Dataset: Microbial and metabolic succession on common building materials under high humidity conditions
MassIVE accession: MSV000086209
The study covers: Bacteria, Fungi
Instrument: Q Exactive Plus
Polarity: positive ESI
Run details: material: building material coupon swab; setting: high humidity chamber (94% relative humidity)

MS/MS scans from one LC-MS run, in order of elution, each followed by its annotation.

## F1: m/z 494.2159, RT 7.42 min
71.0497 96 C4H7O+
85.0651 126 C5H9O+
107.0862 42 C8H11+
116.0164 249 C4H6NOS+
133.1009 205 C10H13+
144.0110 263 C5H6NO2S+
151.1113 271 C10H15O+
162.0215 999 C5H8NO3S+
163.0250 58
169.1220 376 C10H17O2+
227.1097 115 C12H19O2S+
244.1369 47 C12H22NO2S+
245.1197 252 C12H21O3S+
419.1862 79 C18H31N2O7S+ (loss of C2H5NO2)
Interpretation: Ion C20H36N3O9S+, likely [M+H]+ of C20H35N3O9S; structure open. Likely class: Carboxylic acids and derivatives.
Ranked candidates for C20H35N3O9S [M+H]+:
0.18 NC(CCC(=O)NC(CSC(CCCCCCCO)CC(=O)O)C(=O)NCC(=O)O)C(=O)O (in silico)
0.82 something else

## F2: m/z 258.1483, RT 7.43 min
74.0605 26 C3H8NO+ (loss of C13H12O)
81.0702 21 C6H9+ (loss of C10H11NO2)
84.9605 20
114.0913 280 C6H12NO+ (loss of C10H8O)
130.0648 364 C9H8N+ (loss of C7H12O2)
165.0200 17
172.0748 23 C11H10NO+ (loss of C5H10O)
179.0701 22
179.0853 31 C14H11+ (loss of C2H9NO2)
180.0276 20
182.0715 21
190.0852 19 C11H12NO2+ (loss of C5H8)
197.0956 184 C14H13O+ (loss of C2H7NO)
258.1481 999 C16H20NO2+ precursor
Interpretation: Ion formula C16H20NO2+; adduct and structure open. Likely class: Indoles and derivatives.
Ranked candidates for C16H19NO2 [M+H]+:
0.11 C=CCCCOC(=O)CCc1c[nH]c2ccccc12 (in silico)
0.89 something else

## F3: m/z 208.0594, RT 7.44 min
59.0498 17
69.0340 108 C4H5O+ (loss of C6H5NO3)
73.0653 33
81.0339 12 C5H5O+ (loss of C5H5NO3)
83.0494 8 C5H7O+ (loss of C5H3NO3)
84.9601 34
100.0394 30 C4H6NO2+ (loss of C6H4O2)
110.0237 101 C5H4NO2+ (loss of C5H6O2)
126.0184 24 C5H4NO3+ (loss of C5H6O)
144.0287 54 C5H6NO4+ (loss of C5H4)
152.0699 17 C8H10NO2+ (loss of C2O2)
162.0542 14 C9H8NO2+ (loss of CH2O2)
184.9686 9
208.0598 999 C10H10NO4+ precursor
Interpretation: Ion C10H10NO4+, likely [M+H]+ of C10H9NO4; structure open.
Ranked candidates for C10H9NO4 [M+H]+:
0.41 Pyranonigrin S, CC=Cc1oc2c(c(=O)c1O)C(=O)NC2
0.04 CC=Cc1oc2c(c(=O)c1O)NCC2=O
0.55 something else

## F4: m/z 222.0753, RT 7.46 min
69.0340 32 C4H5O+ (loss of C7H7NO3)
94.0289 22 C5H4NO+ (loss of C6H8O3)
100.0393 16 C4H6NO2+ (loss of C7H6O2)
110.0236 24 C5H4NO2+ (loss of C6H8O2)
126.0183 14 C5H4NO3+ (loss of C6H8O)
134.0596 46 C8H8NO+ (loss of C3H4O3)
144.0287 26 C5H6NO4+ (loss of C6H6)
149.0229 145 C8H5O3+ (loss of C3H7NO)
151.0749 24 C9H11O2+ (loss of C2HNO2)
162.0544 111 C9H8NO2+ (loss of C2H4O2)
177.0552 14 C10H9O3+ (loss of CH3NO)
194.0808 24 C10H12NO3+ (loss of CO)
207.0521 25 C10H9NO4+•
222.0753 999 C11H12NO4+ precursor
Interpretation: Ion formula C11H12NO4+; adduct and structure open.

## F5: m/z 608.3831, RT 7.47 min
78.0427 61
78.9542 61
87.0445 147 C4H7O2+
89.0600 999 C4H9O2+
90.0214 100
133.0854 591 C6H13O3+
138.0552 90
222.0761 90 C11H12NO4+
411.2145 96
Interpretation: C26H54O14, seen as [M+NH4]+; assigned to HO-PEG13-OH, OCCOCCOCCOCCOCCOCCOCCOCCOCCOCCOCCOCCOCCO. Likely class: Organooxygen compounds.
Ranked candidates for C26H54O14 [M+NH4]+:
0.93 HO-PEG13-OH, OCCOCCOCCOCCOCCOCCOCCOCCOCCOCCOCCOCCOCCO
0.07 something else

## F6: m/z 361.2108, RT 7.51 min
83.0606 233 C4H7N2+
129.0654 999 C5H9N2O2+
163.0756 59 C10H11O2+ (loss of C10H18N2O2)
226.0679 31
341.3178 33
361.2103 108 C20H29N2O4+ precursor
Interpretation: Ion formula C20H29N2O4+; adduct and structure open.

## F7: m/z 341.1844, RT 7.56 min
86.0971 30
91.0546 149 C7H7+
117.0697 860 C9H9+
120.0807 999 C8H10N+
121.0844 32
134.0961 399 C9H12N+
152.1072 151 C9H14NO+ (loss of C11H11NO2)
162.0907 828 C10H12NO+ (loss of C10H13NO2)
177.0904 181 C11H13O2+ (loss of C9H12N2O)
194.1170 611 C11H16NO2+ (loss of C9H9NO)
195.1210 50
209.1645 35
302.9135 31
322.2480 46
Interpretation: Ion C20H25N2O3+, likely [M+H]+ of C20H24N2O3; structure open.
Ranked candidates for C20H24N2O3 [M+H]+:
0.44 CC(=O)OCC(Cc1ccccc1)NC(=O)C(N)Cc1ccccc1
0.04 N-acetyl-l-phenylalanyl-l-phenylalaninol, CC(=O)NC(Cc1ccccc1)C(=O)NC(CO)Cc1ccccc1
0.52 something else

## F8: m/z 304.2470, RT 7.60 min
69.0703 870 C5H9+
111.1168 999 C8H15+ (loss of C8H19NO4)
113.0594 31
199.1691 46 C12H23O2+ (loss of C4H11NO2)
Interpretation: Ion formula C16H34NO4+; adduct and structure open. Likely class: Carboxylic acids and derivatives.

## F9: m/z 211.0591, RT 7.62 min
59.0497 200 C3H7O+ (loss of C7H4O4)
89.0599 306
91.0544 241 C7H7+ (loss of C3H4O5)
93.0700 492 C7H9+ (loss of C3H2O5)
95.0857 106 C7H11+ (loss of C3O5)
105.0336 437 C7H5O+ (loss of C3H6O4)
109.1015 195
121.0655 98 C8H9O+ (loss of C2H2O4)
133.0855 99
133.1009 114
149.0594 999 C9H9O2+ (loss of CH2O3)
165.0547 431 C9H9O3+ (loss of CH2O2)
193.1221 108
195.1228 96
Interpretation: Ion C10H11O5+, likely [M+H]+ of C10H10O5; structure open.

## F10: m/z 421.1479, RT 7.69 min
247.0959 251 C14H15O4+ (loss of C7H10O5)
271.0956 189 C16H15O4+ (loss of C5H10O5)
289.1061 999 C16H17O5+ (loss of C5H8O4)
290.1096 118
Interpretation: Ion C21H25O9+, likely [M+H]+ of C21H24O9; structure open.

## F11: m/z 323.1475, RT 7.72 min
69.0704 969 C5H9+
97.0649 999 C6H9O+
109.0648 333 C7H9O+
115.0752 920 C6H11O2+
187.0745 427 C12H11O2+ (loss of C5H12O4)
191.0697 758 C11H11O3+ (loss of C6H12O3)
209.0803 808 C11H13O4+ (loss of C6H10O2)
229.0853 435 C14H13O3+ (loss of C3H10O3)
231.1006 291 C14H15O3+ (loss of C3H8O3)
245.1168 306 C15H17O3+ (loss of C2H6O3)
269.1156 377 C17H17O3+ (loss of 3 H2O)
287.1267 537 C17H19O4+ (loss of 2 H2O)
305.1375 332 C17H21O5+ (loss of H2O)
323.1463 488 C17H23O6+ precursor
Interpretation: Ion C17H23O6+, likely [M+H]+ of C17H22O6; structure open.
Ranked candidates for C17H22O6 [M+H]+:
0.28 5'-hydroxy-asperentin-8-O-methylether, COc1cc(O)cc2c1C(=O)OC(CC1CCC(O)C(C)O1)C2
0.05 COc1cc(O)c2c(c1)CC(CC1CCC(O)C(C)O1)OC2=O (in silico)
0.67 something else

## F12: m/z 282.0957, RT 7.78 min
100.9507 55
111.0079 61 C5H3O3+ (loss of C8H13NO3)
120.0807 999 C8H10N+ (loss of C5H6O6)
121.0285 71 C7H5O2+ (loss of C6H11NO4)
121.0646 525 C8H9O+ (loss of C5H7NO5)
149.0226 221 C8H5O3+ (loss of C5H11NO3)
150.0263 223
151.0286 271
164.9197 65
190.0857 460 C11H12NO2+ (loss of C2H4O4)
200.0700 549 C12H10NO2+ (loss of CH6O4)
218.0517 51
218.0808 611 C12H12NO3+ (loss of CH2O2 + H2O)
236.0908 234 C12H14NO4+ (loss of CH2O2)
Interpretation: Best ion formula, uncertain: C13H16NO6+. Another ion of the same compound would help confirm this.

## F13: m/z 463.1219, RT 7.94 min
233.0437 144 C12H9O5+
245.0437 200 C13H9O5+
273.0748 197 C15H13O5+ (loss of C7H10O6)
287.0536 239 C15H11O6+ (loss of C7H12O5)
297.0748 169 C17H13O5+ (loss of C5H10O6)
311.0543 145 C17H11O6+ (loss of C5H12O5)
315.0844 175 C17H15O6+ (loss of C5H8O5)
341.0641 230 C18H13O7+ (loss of C4H10O4)
369.0590 167 C19H13O8+ (loss of C3H10O3)
381.0956 192 C21H17O7+ (loss of CH6O4)
387.0697 999 C19H15O9+ (loss of C3H8O2)
388.0727 144
399.1068 160 C21H19O8+ (loss of CH2O2 + H2O)
405.0807 313 C19H17O10+ (loss of C3H6O)
Interpretation: Ion formula C22H23O11+; adduct and structure open.

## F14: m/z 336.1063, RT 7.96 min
114.0916 33
125.0597 30
127.0386 110 C6H7O3+
149.0224 55 C8H5O3+ (loss of C8H13NO4)
151.0384 387 C8H7O3+ (loss of C8H11NO4)
191.0691 41 C11H11O3+ (loss of C5H7NO4)
193.0490 90 C10H9O4+ (loss of C6H9NO3)
195.0283 52 C9H7O5+ (loss of C7H11NO2)
217.0489 117 C12H9O4+ (loss of C4H9NO3)
259.0591 999 C14H11O5+ (loss of C2H7NO2)
260.0626 94
301.0694 484 C16H13O6+ (loss of H2O + NH3)
302.0721 49
Interpretation: Ion formula C16H18NO7+; adduct and structure open. Likely class: Benzopyrans.

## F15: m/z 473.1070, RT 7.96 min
248.0667 167 C13H12O5+•
249.0748 410 C13H13O5+
325.0685 107 C18H13O6+ (loss of C5H8O5)
343.0787 208
367.0793 444 C20H15O7+ (loss of C3H6O4)
371.0737 166 C19H15O8+ (loss of C4H6O3)
385.0906 418 C20H17O8+ (loss of C3H4O3)
395.0753 230 C21H15O8+ (loss of C2H6O3)
397.0543 350 C20H13O9+ (loss of C3H8O2)
413.0856 999 C21H17O9+ (loss of C2H4O2)
414.0882 169
415.0649 974 C20H15O10+ (loss of C3H6O)
416.0674 158
431.0966 307 C21H19O10+ (loss of C2H2O)
Interpretation: Ion C23H21O11+, likely [M+H]+ of C23H20O11; structure open.

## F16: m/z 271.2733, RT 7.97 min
105.0335 48
240.2313 999 C15H30NO+ (loss of CH5N)
241.2348 81
254.2467 134 C16H32NO+ (loss of NH3)
271.2733 128 C16H35N2O+ precursor
Interpretation: Ion C16H35N2O+, likely [M+H]+ of C16H34N2O; structure open.
Ranked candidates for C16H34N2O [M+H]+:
0.30 N-[3-(methylamino)propyl]dodecanamide, CCCCCCCCCCCC(=O)NCCCNC
0.07 N-(3-aminopropyl)-N-methyldodecanamide, CCCCCCCCCCCC(=O)N(C)CCCN
0.63 something else

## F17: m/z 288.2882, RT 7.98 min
57.0705 32 C4H9+
69.0702 17 C5H9+
70.0654 19 C4H8N+
71.0860 24 C5H11+
85.1014 15 C6H13+
88.0759 98 C4H10NO+
95.0492 17
106.0863 316 C4H12NO2+ (loss of C13H26)
107.0492 31
119.0854 105
135.0800 33
288.2885 999 C17H38NO2+ precursor
Interpretation: Ion formula C17H38NO2+; adduct and structure open.

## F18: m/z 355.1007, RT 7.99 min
69.0703 47 C5H9+
71.0496 75 C4H7O+
113.0597 216 C6H9O2+
131.0700 80 C6H11O3+
137.0230 100 C7H5O3+
179.0336 48 C9H7O4+ (loss of C7H12O5)
189.0174 304
207.0281 999 C10H7O5+ (loss of C6H12O4)
208.0308 64
Interpretation: Ion C16H19O9+, likely [M+H]+ of C16H18O9; structure open.

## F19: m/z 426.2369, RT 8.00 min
91.0545 61 C7H7+
194.0958 999 C14H12N+
195.1023 170 C11H15O3+
212.1062 593 C14H14NO+
213.1105 62
262.1581 287 C19H20N+ (loss of C5H12N2O4)
263.1651 66 C16H23O3+ (loss of C8H9N3O)
280.1682 573 C19H22NO+ (loss of C5H10N2O3)
281.1725 65
322.1528 579 C19H20N3O2+ (loss of C5H12O2)
334.1532 269
352.1641 231 C20H22N3O3+ (loss of C4H10O)
370.1747 69 C20H24N3O4+ (loss of C4H8)
381.0961 145
Interpretation: Ion C24H32N3O4+, likely [M+H]+ of C24H31N3O4; structure open. Likely class: Carboxylic acids and derivatives.

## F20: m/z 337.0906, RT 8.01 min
71.0496 162 C4H7O+
95.0494 52 C6H7O+
113.0597 281 C6H9O2+
114.0914 85
149.0234 86 C8H5O3+ (loss of C8H12O5)
151.0387 165 C8H7O3+ (loss of C8H10O5)
189.0182 138
207.0283 999 C10H7O5+ (loss of C6H10O3)
208.0322 62
217.0491 33
259.0595 358 C14H11O5+ (loss of C2H6O3)
260.0629 110
301.0703 209 C16H13O6+ (loss of 2 H2O)
302.0737 64
Interpretation: Ion C16H17O8+, likely [M+H]+ of C16H16O8; structure open.

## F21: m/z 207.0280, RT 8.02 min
59.0497 86
73.0653 290
84.9600 639
97.1015 83
125.0958 136
125.9860 190
133.0283 79 C8H5O2+ (loss of C2H2O3)
137.0229 380 C7H5O3+ (loss of C3H2O2)
161.0227 269 C9H5O3+ (loss of CH2O2)
171.1010 227
189.0175 999
189.1117 76
190.0210 60
207.0283 406 C10H7O5+ precursor
Interpretation: Ion formula C10H7O5+; adduct and structure open. Another ion of the same compound would help confirm this.

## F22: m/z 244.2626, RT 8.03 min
55.0546 10 C4H7+ (loss of C11H27NO)
57.0705 59 C4H9+ (loss of C11H25NO)
62.0606 171 C2H8NO+ (loss of C13H26)
71.0858 33 C5H11+ (loss of C10H23NO)
85.1014 16 C6H13+ (loss of C9H21NO)
95.0857 13 C7H11+ (loss of C8H23NO)
107.0853 14
121.1011 12
125.0950 10
141.0905 18
163.1108 16
191.1050 14
227.1259 14
244.2625 999 C15H34NO+ precursor
Interpretation: Ion C15H34NO+, likely [M+H]+ of C15H33NO; structure open.

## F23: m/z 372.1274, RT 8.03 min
69.0704 38
71.0496 57 C4H7O+
113.0596 216 C6H9O2+
131.0699 101 C6H11O3+
189.0174 96
207.0280 999 C10H7O5+ (loss of C6H15NO4)
208.0316 79
Interpretation: Ion formula C16H22NO9+; adduct and structure open.

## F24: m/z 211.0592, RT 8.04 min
59.0496 206 C3H7O+ (loss of C7H4O4)
89.0600 309
91.0542 408 C7H7+ (loss of C3H4O5)
93.0701 823 C7H9+ (loss of C3H2O5)
95.0493 205 C6H7O+ (loss of C4H4O4)
105.0335 488 C7H5O+ (loss of C3H6O4)
107.0856 226
109.0646 177 C7H9O+ (loss of C3H2O4)
119.0492 375 C8H7O+ (loss of C2H4O4)
121.0647 357 C8H9O+ (loss of C2H2O4)
137.0596 325 C8H9O2+ (loss of C2H2O3)
149.0595 809 C9H9O2+ (loss of CH2O3)
165.0541 999 C9H9O3+ (loss of CH2O2)
195.1221 179
Interpretation: Ion C10H11O5+, likely [M+H]+ of C10H10O5; structure open.

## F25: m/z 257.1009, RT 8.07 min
84.0812 88
91.0541 73 C7H7+ (loss of C5H10O6)
93.0700 301 C7H9+ (loss of C5H8O6)
95.0857 90 C7H11+ (loss of C5H6O6)
105.0336 270 C7H5O+ (loss of C5H12O5)
109.0652 96 C7H9O+ (loss of C5H8O5)
121.0647 114 C8H9O+ (loss of C4H8O5)
163.0747 555 C10H11O2+ (loss of C2H6O4)
165.0539 999 C9H9O3+ (loss of C3H8O3)
193.0487 305 C10H9O4+ (loss of C2H8O2)
243.7405 66
Interpretation: Ion C12H17O6+, likely [M+H]+ of C12H16O6; structure open.

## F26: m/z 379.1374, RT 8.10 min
59.0495 30
137.0594 36
205.0850 72 C12H13O3+ (loss of C7H10O5)
229.0851 615 C14H13O3+ (loss of C5H10O5)
230.0891 59
247.0955 999 C14H15O4+ (loss of C5H8O4)
248.0991 113
Interpretation: Ion C19H23O8+, likely [M+H]+ of C19H22O8; structure open.
Ranked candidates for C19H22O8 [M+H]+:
0.30 Isotorachrysone-6-O-ribofuranoside, COc1cc(OC2OC(CO)C(O)C2O)cc2cc(C)c(C(C)=O)c(O)c12
0.70 something else

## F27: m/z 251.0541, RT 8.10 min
59.0497 288
68.9975 93 C3HO2+ (loss of C9H10O4)
69.0340 95 C4H5O+ (loss of C8H6O5)
81.0339 123 C5H5O+ (loss of C7H6O5)
95.0494 219 C6H7O+ (loss of C6H4O5)
98.9845 117
109.0282 47 C6H5O2+ (loss of C6H6O4)
123.0437 172 C7H7O2+ (loss of C5H4O4)
149.0227 776 C8H5O3+ (loss of C4H6O3)
151.0388 57 C8H7O3+ (loss of C4H4O3)
179.0331 716 C9H7O4+ (loss of C3H4O2)
215.1267 45
223.0228 999 C10H7O6+ (loss of C2H4)
224.0274 91
Interpretation: Ion C12H11O6+, likely [M+H]+ of C12H10O6; structure open. Likely class: Benzopyrans.

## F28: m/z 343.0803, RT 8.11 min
181.0487 53 C9H9O4+ (loss of C9H6O3)
257.0435 358 C14H9O5+ (loss of C4H6O2)
258.0469 35
285.0384 999 C15H9O6+ (loss of C3H6O)
286.0415 113
Interpretation: Ion C18H15O7+, likely [M+H]+ of C18H14O7; structure open.

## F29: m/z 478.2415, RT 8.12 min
85.0285 135 C4H5O2+
197.0596 116 C13H9O2+
199.0748 39
211.0746 552 C14H11O2+
213.0893 30
225.0899 207 C15H13O2+
239.1065 42 C16H15O2+
281.1525 999 C19H21O2+ (loss of C6H15NO6)
282.1563 123
Interpretation: Ion C25H36NO8+, likely [M+NH4]+ of C25H32O8; structure open.

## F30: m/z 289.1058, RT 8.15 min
106.0863 41
229.0856 40 C14H13O3+ (loss of C2H4O2)
243.1007 221 C15H15O3+ (loss of CH2O2)
247.0955 999 C14H15O4+ (loss of C2H2O)
248.0990 86
271.0954 657 C16H15O4+ (loss of H2O)
272.0986 69
289.1058 520 C16H17O5+ precursor
Interpretation: Ion C16H17O5+, likely [M+H]+ of C16H16O5; structure open.
Ranked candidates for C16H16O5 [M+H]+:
0.07 COc1cc(O)cc2cc3c(c(O)c12)C(=O)CC(C)(O)C3
0.04 Torosachrysone, COc1cc(O)c2c(O)c3c(cc2c1)CC(C)(O)CC3=O
0.89 something else

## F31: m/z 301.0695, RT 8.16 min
191.0697 90
215.0696 40
217.0488 46 C12H9O4+ (loss of C4H4O2)
233.0801 999
234.0834 87
240.2314 318
245.1164 39
259.0592 75 C14H11O5+ (loss of C2H2O)
301.0696 847 C16H13O6+ precursor
Interpretation: Ion formula C16H13O6+; adduct and structure open.

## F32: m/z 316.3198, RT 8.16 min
57.0703 23 C4H9+
70.0655 21
71.0859 27 C5H11+
88.0759 89
106.0862 308
107.0490 22
316.3195 999 C19H42NO2+ precursor
Interpretation: Ion formula C19H42NO2+; adduct and structure open.

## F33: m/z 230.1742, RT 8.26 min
67.0547 148 C5H7+ (loss of C7H17NO3)
81.0704 80 C6H9+ (loss of C6H15NO3)
93.0703 75 C7H9+ (loss of C5H15NO3)
107.0856 76 C8H11+ (loss of C4H13NO3)
111.0807 80 C7H11O+ (loss of C5H13NO2)
127.0322 80
149.1319 380 C11H17+ (loss of CH7NO3)
157.0491 67
166.1582 480 C11H20N+ (loss of CH2O2 + H2O)
167.1428 154 C11H19O+ (loss of CH5NO2)
184.1697 185 C11H22NO+ (loss of CH2O2)
194.1531 420 C12H20NO+ (loss of 2 H2O)
206.9415 75
212.1639 999 C12H22NO2+ (loss of H2O)
Interpretation: Ion C12H24NO3+, likely [M+H]+ of C12H23NO3; structure open. Likely class: Fatty Acyls.
Ranked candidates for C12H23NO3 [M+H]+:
0.21 12-amino-12-oxododecanoic acid, NC(=O)CCCCCCCCCCC(=O)O (in silico)
0.79 something else
